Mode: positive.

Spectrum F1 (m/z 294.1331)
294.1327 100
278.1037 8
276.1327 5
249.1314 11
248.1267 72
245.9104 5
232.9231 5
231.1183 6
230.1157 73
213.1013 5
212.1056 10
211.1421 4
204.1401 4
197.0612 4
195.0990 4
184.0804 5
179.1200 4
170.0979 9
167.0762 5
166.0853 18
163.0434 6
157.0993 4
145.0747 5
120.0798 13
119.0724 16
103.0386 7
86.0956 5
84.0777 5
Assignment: Assigned ions: 248.1267 C14H18NO3+, 230.1157 C14H16NO2+, 212.1056 C14H14NO+, 166.0853 C9H12NO2+, 120.0798 C8H10N+, 103.0386 C4H7O3+. Ion formula C15H20NO5+; adduct and structure open. Retention 118 s.

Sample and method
Organism or sample type: Homo sapiens
Instrument: maXis impact HD
Preparation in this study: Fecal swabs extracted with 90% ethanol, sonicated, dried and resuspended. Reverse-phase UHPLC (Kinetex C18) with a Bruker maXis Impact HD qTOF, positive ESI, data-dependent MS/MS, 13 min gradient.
Material: stool (fecal swab)
Extract: 90% ethanol-water
Method: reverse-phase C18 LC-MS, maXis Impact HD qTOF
Data set: American Gut Phase 1 - Metabolomics
